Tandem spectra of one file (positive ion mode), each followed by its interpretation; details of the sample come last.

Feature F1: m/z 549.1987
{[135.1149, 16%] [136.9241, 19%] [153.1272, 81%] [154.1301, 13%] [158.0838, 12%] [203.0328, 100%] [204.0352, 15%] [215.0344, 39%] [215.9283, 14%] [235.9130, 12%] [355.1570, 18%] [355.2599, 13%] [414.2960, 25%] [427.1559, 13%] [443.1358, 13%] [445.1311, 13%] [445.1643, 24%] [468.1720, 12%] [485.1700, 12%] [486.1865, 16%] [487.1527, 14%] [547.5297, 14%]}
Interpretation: Unassigned. Elutes at 5.2 min.

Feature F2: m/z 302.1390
{[84.0786, 6%] [97.0301, 7%] [115.0529, 29%] [126.0926, 6%] [135.0433, 9%](C8H7O2+) [143.0520, 9%] [149.9392, 6%] [171.0455, 10%] [173.0668, 7%] [181.0816, 10%] [197.1222, 6%] [201.0540, 100%](C12H9O3+) [202.0590, 7%] [205.1325, 7%] [223.0947, 7%] [228.1138, 5%] [241.0987, 6%] [243.2171, 5%] [246.1354, 7%] [260.0928, 7%](C14H14NO4+ loss of C3H6) [276.9510, 8%] [284.2677, 5%]}
Interpretation: The ion is C17H20NO4+. Confidence 0.98. Elutes at 5.3 min.

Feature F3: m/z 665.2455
{[120.0808, 24%](C8H10N+) [162.0790, 12%] [163.0872, 21%] [187.0828, 16%](C6H11N4O3+) [188.0723, 37%] [191.0798, 17%] [205.0986, 19%](C8H14FN2O3+) [233.0906, 44%] [241.0977, 12%] [255.2130, 15%] [287.1028, 19%] [315.0975, 45%] [315.1322, 100%] [316.1377, 25%] [333.1071, 60%] [334.1058, 30%] [425.1257, 13%] [443.1393, 18%] [528.1917, 14%] [530.2014, 20%] [548.2189, 14%] [663.2799, 14%]}
Interpretation: C32H32F3N8O5+ fits the precursor and fragments; [M+H]+ of C32H31F3N8O5. Structure not assigned. Elutes at 5.6 min.

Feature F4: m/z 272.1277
{[98.0611, 3%](C5H8NO+ from *C(=O)N1CCCC1) [115.0549, 8%](C9H7+) [135.0442, 20%](C8H7O2+) [136.0479, 2%] [137.0839, 2%] [143.0483, 9%] [159.0448, 3%](C10H7O2+) [171.0460, 6%] [173.0595, 3%](C11H9O2+ from *C=CC=Cc1ccc2c(c1)OCO2) [201.0552, 40%](C12H9O3+ from *C(=O)C=CC=Cc1ccc2c(c1)OCO2) [202.0588, 5%] [203.0659, 1%] [204.1028, 1%] [272.1286, 100%](C16H18NO3+ precursor)}
Interpretation: [M+H]+ of Piperyline (C16H17NO3); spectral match. O=C(C=CC=Cc1ccc2c(c1)OCO2)N1CCCC1. (Organoheterocyclic compounds > Benzodioxoles). Elutes at 5.8 min.

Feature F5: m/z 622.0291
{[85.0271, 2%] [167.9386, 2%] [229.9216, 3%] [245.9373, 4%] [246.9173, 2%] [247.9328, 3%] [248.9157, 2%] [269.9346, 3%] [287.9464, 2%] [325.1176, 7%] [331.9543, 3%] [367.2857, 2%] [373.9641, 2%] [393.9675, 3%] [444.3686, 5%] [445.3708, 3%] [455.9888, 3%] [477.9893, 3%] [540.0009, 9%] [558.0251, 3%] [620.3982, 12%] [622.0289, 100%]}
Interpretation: Unassigned. Elutes at 5.9 min.

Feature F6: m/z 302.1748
{[112.0765, 4%](C6H10NO+) [130.0731, 4%] [131.0499, 7%](C9H7O+) [144.0501, 3%] [151.0760, 37%](C9H11O2+) [158.0760, 6%] [165.1670, 4%] [173.0598, 3%] [174.0688, 9%] [175.0723, 3%] [186.0671, 11%](C12H10O2+•) [189.0934, 8%] [201.0543, 4%] [202.0606, 6%] [209.1515, 3%] [217.0863, 100%](C13H13O3+ loss of C5H11N) [218.0858, 8%] [240.2330, 3%] [242.1326, 5%] [245.0778, 3%] [278.1165, 3%] [302.1761, 76%](C18H24NO3+ precursor)}
Interpretation: The ion is C18H24NO3+. Confidence 0.97. Elutes at 6.1 min.

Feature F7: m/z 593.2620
{[308.1259, 100%](C17H19NNaO3+) [309.1290, 19%] [310.1300, 2%] [326.1357, 11%](C17H21NNaO4+) [447.6841, 2%]}
Interpretation: The ion is C34H38N2NaO6+. Confidence 0.96. Elutes at 6.5 min.

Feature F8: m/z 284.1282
{[82.0650, 2%] [110.0596, 5%](C6H8NO+) [115.0544, 8%](C9H7+) [116.0569, 2%] [135.0443, 41%](C8H7O2+) [136.0473, 2%] [143.0489, 10%](C10H7O+) [149.0826, 1%] [159.0444, 3%](C10H7O2+) [171.0448, 7%](C11H7O2+) [173.0598, 3%](C11H9O2+) [201.0553, 59%](C12H9O3+ loss of C5H9N) [202.0583, 7%] [203.0671, 2%] [216.1041, 2%] [284.1291, 100%](C17H18NO3+ precursor)}
Interpretation: Level 3: related to the [M+H]+ ion of Piperyline, O=C(C=CC=Cc1ccc2c(c1)OCO2)N1CCCC1, with +C (+12.0000 Da). That gives C17H17NO3 ([M+H]+). Elutes at 6.8 min.

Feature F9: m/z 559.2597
{[238.1034, 5%](C16H13FN+) [249.0943, 5%] [250.1030, 55%](C17H13FN+) [251.1050, 13%] [276.1157, 20%] [277.1230, 5%] [292.1472, 23%] [293.1494, 6%] [294.1634, 10%](C17H23FO3+•) [302.1349, 7%](C21H17FN+) [306.1240, 5%] [362.1519, 15%] [363.1649, 5%] [380.1625, 12%](C23H24O5+•) [422.2152, 12%](C29H27FN2+•) [440.2242, 100%] [441.2277, 25%] [442.2313, 5%] [448.1880, 7%] [466.2041, 15%](C27H29FNO5+ loss of C6H7N) [467.2086, 5%] [559.2620, 66%](C33H36FN2O5+ precursor)}
Interpretation: Ion C33H36FN2O5+, likely [M+H]+ of C33H35FN2O5; structure open. Class: Pyrroles. Confidence 0.98. Elutes at 7.0 min.

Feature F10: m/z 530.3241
{[81.0702, 4%](C6H9+) [86.0959, 5%](C5H12N+) [91.0551, 4%] [104.1073, 19%](C5H14NO+) [119.0866, 5%](C9H11+) [146.9821, 5%] [147.1183, 4%] [173.0212, 4%] [184.0706, 4%] [216.0628, 11%](C5H15NO6P+) [315.2677, 9%](C22H35O+) [358.3125, 8%] [359.3184, 5%] [389.3063, 100%](C25H41O3+) [390.3113, 26%] [469.2682, 4%] [473.2623, 22%] [487.2833, 5%](C25H44O7P+ loss of C2H5N) [512.3140, 34%](C27H47NO6P+ loss of H2O) [513.3167, 15%] [528.3224, 5%] [530.3246, 99%]}
Interpretation: [M+H]+ of LPE 22:4, C27H48NO7P. Confidence 0.92. Elutes at 8.2 min.

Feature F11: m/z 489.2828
{[81.0748, 3%] [104.1076, 5%] [119.0839, 6%] [121.1018, 9%](C9H13+) [124.9994, 4%] [133.0948, 4%] [135.1187, 4%] [149.1328, 8%](C11H17+) [184.0846, 7%] [199.0203, 7%] [217.0328, 38%](C6H10NaO7+) [227.1367, 4%] [239.0878, 4%] [243.0592, 4%] [277.0752, 4%] [313.2511, 34%](C20H34NaO+) [314.2574, 4%] [333.2020, 6%] [353.1588, 4%] [415.3074, 4%] [480.2957, 4%] [489.2836, 100%](C26H42NaO7+ precursor)}
Interpretation: The ion is C26H42NaO7+. Confidence 0.91. Elutes at 8.4 min.

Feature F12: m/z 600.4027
{[79.0520, 6%] [86.0976, 10%] [97.0624, 6%] [104.1080, 73%](C5H14NO+) [115.1108, 28%] [124.9986, 11%] [135.0430, 8%] [145.0144, 6%] [151.0971, 12%](C6H15O4+) [166.0848, 22%] [184.0730, 85%](C5H15NO4P+) [186.0823, 7%] [192.0691, 7%] [235.1162, 6%] [251.1762, 9%] [341.3140, 8%] [363.3163, 6%] [583.4355, 6%] [584.4359, 7%] [597.2950, 28%] [598.2862, 6%] [600.4009, 100%](C32H59NO7P+ precursor)}
Interpretation: LPC 24:4, C32H58NO7P, [M+H]+; lysophosphatidylcholine by its class-specific fragments. The chain is known only by its carbons and double bonds. Elutes at 9.0 min.

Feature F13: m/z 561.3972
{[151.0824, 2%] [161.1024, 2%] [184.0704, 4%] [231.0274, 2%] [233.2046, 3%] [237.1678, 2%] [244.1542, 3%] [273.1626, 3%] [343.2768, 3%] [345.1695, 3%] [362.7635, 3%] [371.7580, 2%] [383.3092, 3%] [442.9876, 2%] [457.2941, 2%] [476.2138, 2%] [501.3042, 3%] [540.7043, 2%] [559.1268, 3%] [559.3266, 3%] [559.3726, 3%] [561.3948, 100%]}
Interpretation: No annotation. Elutes at 9.0 min.

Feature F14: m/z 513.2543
{[86.0962, 4%](C5H12N+) [104.1074, 24%](C5H14NO+) [115.0745, 9%] [124.9997, 4%] [184.0730, 11%] [237.0930, 3%] [238.1001, 4%] [250.0996, 4%] [277.1227, 3%] [292.1464, 8%] [320.1448, 18%] [351.1657, 3%] [352.1700, 25%] [353.1730, 6%] [394.2178, 100%] [395.2216, 29%] [396.2234, 5%] [420.1966, 29%] [421.2026, 10%] [510.3914, 35%] [511.3985, 15%] [513.2553, 81%](C32H34FN2O3+ precursor)}
Interpretation: Ion C32H34FN2O3+, likely [M+H]+ of C32H33FN2O3; structure open. Class: Pyrroles. Confidence 0.91. Elutes at 9.0 min.
Candidates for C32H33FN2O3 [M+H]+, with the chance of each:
- COC(=O)CCCCn1c(-c2ccc(F)cc2)c(-c2ccccc2)c(C(=O)Nc2ccccc2)c1C(C)C (in silico) (0.19)
- none of these (0.81)

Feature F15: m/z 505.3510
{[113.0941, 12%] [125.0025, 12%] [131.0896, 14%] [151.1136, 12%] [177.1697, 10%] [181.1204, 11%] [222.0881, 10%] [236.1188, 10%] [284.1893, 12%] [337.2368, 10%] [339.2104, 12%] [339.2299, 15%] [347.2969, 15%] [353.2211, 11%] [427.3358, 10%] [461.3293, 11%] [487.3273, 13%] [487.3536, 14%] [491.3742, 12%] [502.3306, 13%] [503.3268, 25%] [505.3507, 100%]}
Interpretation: No annotation. Elutes at 9.2 min.

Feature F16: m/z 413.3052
{[95.0840, 3%] [97.1018, 4%](C7H13+) [123.1192, 2%] [133.1014, 2%](C10H13+) [135.1172, 4%](C10H15+) [147.0853, 2%] [149.0996, 2%] [149.1316, 3%] [157.0999, 2%] [161.0973, 2%] [163.1156, 2%] [175.1119, 3%](C12H15O+) [195.1391, 2%](C12H19O2+) [205.0992, 2%] [277.2167, 11%](C18H29O2+) [278.2238, 4%](C18H30O2+•) [337.2067, 4%] [367.3006, 4%](C26H39O+ loss of CH2O2) [368.3040, 2%] [371.7637, 2%] [395.2957, 3%](C27H39O2+ loss of H2O) [413.3058, 100%]}
Interpretation: The ion is C27H41O3+. Class: Steroids and steroid derivatives. Confidence 1.00. Elutes at 9.3 min.
Candidates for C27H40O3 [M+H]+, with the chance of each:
- Calcipotriol, C=C1C(=CC=C2CCCC3(C)C2CCC3C(C)C=CC(O)C2CC2)CC(O)CC1O (0.46)
- CC(CCC1OC1(C)C)C1CCC2C3C4OC4C4=CC(=O)CCC4(C)C3CCC12C (0.06)
- CC(C)C(O)CCC(C)C1CCC2C3C=CC4=CC(=O)C5OC5C4(C)C3CCC12C (0.05)
- C=C1C(=CC=C2CCCC3(C)C2CCC3C(C)C=C=CC(C)(C)O)CC(O)CC1O (0.05)
- none of these (0.38)

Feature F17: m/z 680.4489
{[86.0957, 6%](C5H12N+) [125.0004, 8%](C2H6O4P+) [166.0633, 3%] [184.0732, 100%](C5H15NO4P+) [185.0771, 8%] [186.0755, 2%] [677.4583, 4%] [680.4492, 46%]}
Interpretation: The ion is C34H67NO10P+. Confidence 0.99. Elutes at 9.6 min.

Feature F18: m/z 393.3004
{[81.0695, 13%](C6H9+) [123.1182, 14%] [131.0856, 18%](C10H11+) [149.1346, 21%] [184.0740, 24%](C9H12O4+•) [187.1502, 14%] [231.2137, 19%] [263.2014, 14%](C17H27O2+) [277.2185, 41%] [279.2330, 13%](C18H31O2+) [297.2599, 28%] [315.2671, 27%] [333.2804, 49%](C22H37O2+ loss of C2H4O2) [347.2953, 41%](C23H39O2+ loss of CH2O2) [357.2791, 100%](C24H37O2+ loss of 2 H2O) [358.2795, 27%] [375.2896, 95%](C24H39O3+ loss of H2O) [376.3041, 19%] [377.3020, 18%] [391.2769, 14%] [391.3582, 26%] [393.3008, 45%](C24H41O4+ precursor)}
Interpretation: The ion is C24H41O4+. Confidence 0.98. Elutes at 9.7 min.
Candidates, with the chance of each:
- Mycaperoxide H, CC(C(=O)O)C1CCC(C)(CCC2(C)C3=CCCC(C)(C)C3CCC2C)OO1 as [M+H]+ (0.32)
- CC(C(=O)O)C1CCC(C)(CCC2(O)C(C)CCC3C(C)(C)CCCC32C)OO1 as [M+H-H2O]+ (0.05)
- none of these (0.63)

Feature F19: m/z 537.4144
{[95.0862, 23%](C7H11+) [101.0592, 17%](C5H9O2+) [173.1321, 19%](C13H17+) [175.1435, 18%] [223.1705, 17%] [279.2311, 52%](C18H31O2+) [293.2451, 23%] [389.2693, 15%] [389.3434, 100%](C26H45O2+) [390.3480, 20%] [403.3588, 27%](C27H47O2+) [405.3708, 17%] [483.3852, 22%](C32H51O3+ loss of 3 H2O) [499.3799, 27%] [501.3935, 69%](C32H53O4+ loss of 2 H2O) [502.3979, 22%] [503.3992, 17%] [519.4048, 70%](C32H55O5+ loss of H2O) [520.4057, 27%] [521.4181, 24%] [534.4008, 17%] [535.4016, 31%]}
Interpretation: Tentative composition C32H57O6+. Confidence 0.83. Elutes at 9.9 min.
Candidates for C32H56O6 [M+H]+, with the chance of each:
- CCOC(=O)CCC1(C)C(C(C)(O)CO)CCC2(C)C1CCC1C(C3(C)CCC(C(C)(C)O)O3)CCC12C (0.15)
- none of these (0.85)

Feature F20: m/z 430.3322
{[120.0806, 89%](C8H10N+) [121.0837, 9%] [131.0484, 2%] [149.0611, 4%] [166.0866, 100%](C9H12NO2+) [167.0911, 8%] [265.2535, 4%] [430.3320, 23%](C27H44NO3+ precursor)}
Interpretation: Ion C27H44NO3+, likely [M+H]+ of C27H43NO3; structure open. Class: Carboxylic acids and derivatives. Confidence 0.99. Elutes at 10.7 min.

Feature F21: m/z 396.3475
{[86.0965, 58%](C5H12N+) [87.1000, 4%] [132.1019, 100%](C6H14NO2+) [133.1050, 5%] [265.2546, 4%] [350.3445, 6%] [378.3350, 3%] [396.3481, 16%](C24H46NO3+ precursor)}
Interpretation: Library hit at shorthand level: FA 18:1 amide of leucine | C24H45NO3 | [M+H]+. (N-acyl amide). Elutes at 10.7 min.

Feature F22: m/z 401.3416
{[95.0862, 5%](C7H11+) [97.0662, 7%] [97.1038, 3%] [121.0660, 4%] [121.1003, 3%] [123.0789, 7%] [135.1184, 4%] [147.1168, 3%](C11H15+) [149.0947, 5%] [161.1323, 4%](C12H17+) [163.1080, 3%] [175.1110, 3%](C12H15O+) [177.1278, 8%](C12H17O+) [184.0743, 7%] [207.2110, 4%](C15H27+) [211.1509, 3%] [257.1905, 6%](C18H25O+) [287.2757, 3%] [365.3198, 5%](C27H41+ loss of 2 H2O) [383.3327, 32%](C27H43O+ loss of H2O) [384.3331, 8%] [401.3410, 100%](C27H45O2+ precursor)}
Interpretation: The ion is C27H45O2+. Confidence 1.00. Elutes at 11.1 min.
Candidates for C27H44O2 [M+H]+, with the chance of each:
- alfacalcidol, C=C1C(=CC=C2CCCC3(C)C2CCC3C(C)CCCC(C)C)CC(O)CC1O (0.25)
- 7-alpha-hydroxy-4-cholesten-3-one, CC(C)CCCC(C)C1CCC2C3C(O)CC4=CC(=O)CCC4(C)C3CCC12C (0.04)
- Colestolone, CC(C)CCCC(C)C1CC(=O)C2=C3CCC4CC(O)CCC4(C)C3CCC21C (0.04)
- none of these (0.67)

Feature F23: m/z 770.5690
{[86.0956, 3%] [124.9995, 6%](C2H6O4P+) [184.0733, 100%](C5H15NO4P+) [185.0772, 6%] [754.5347, 4%] [767.5707, 3%] [770.5734, 19%](C43H81NO8P+ precursor)}
Interpretation: The ion is C43H81NO8P+. Class: Glycerophospholipids. Confidence 1.00. Elutes at 11.1 min.

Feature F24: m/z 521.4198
{[97.1015, 7%](C7H13+) [184.0725, 17%](C9H12O4+•) [187.1505, 8%] [245.1885, 8%] [279.2307, 10%] [347.2965, 11%] [369.2750, 7%] [391.3604, 20%] [405.3013, 13%](C25H41O4+) [405.3731, 11%](C27H49O2+) [406.3813, 7%] [467.3898, 29%](C32H51O2+ loss of 3 H2O) [468.3976, 7%] [485.3977, 11%](C32H53O3+ loss of 2 H2O) [487.4110, 16%] [501.3956, 27%] [502.3965, 9%] [503.4098, 100%](C32H55O4+ loss of H2O) [504.4143, 23%] [505.4262, 50%] [519.4031, 18%] [521.4233, 19%](C32H57O5+ precursor)}
Interpretation: Tentative composition C32H57O5+. Confidence 0.87. Elutes at 11.2 min.

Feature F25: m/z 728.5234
{[86.0962, 2%] [125.0003, 5%](C2H6O4P+) [184.0736, 100%](C5H15NO4P+) [185.0771, 5%] [685.4361, 18%] [686.4401, 8%] [687.4424, 2%] [728.5222, 12%](C40H75NO8P+ precursor)}
Interpretation: phosphatidylcholine; PC 32:3; C40H74NO8P; [M+H]+. Elutes at 12.3 min.

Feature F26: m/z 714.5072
{[95.0895, 5%] [125.0019, 8%] [125.0977, 3%] [164.0696, 4%] [183.0652, 2%] [184.0732, 100%](C5H15NO4P+) [185.0774, 5%] [210.0765, 12%](C10H12NO4+) [237.2397, 2%] [238.0681, 8%] [256.0823, 3%] [368.2162, 3%] [480.3208, 3%] [498.3519, 3%] [499.3513, 2%] [510.2683, 2%] [573.4893, 31%](C37H65O4+) [574.4924, 10%] [575.4958, 3%] [582.3857, 2%] [610.4578, 3%] [714.5162, 6%](C39H73NO8P+ precursor)}
Interpretation: The ion is C39H73NO8P+. Class: Glycerophospholipids. Confidence 0.92. Elutes at 12.6 min.

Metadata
Sample origin: Homo sapiens
Instrument: maXis 4G
Preparation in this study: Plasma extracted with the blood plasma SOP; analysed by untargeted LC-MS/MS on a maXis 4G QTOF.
Clinical group: healthy
Material: blood plasma
Title: Nobel twin study blood plasma
Keywords: blood, serum, twins, NAFLD, Cirrhosis
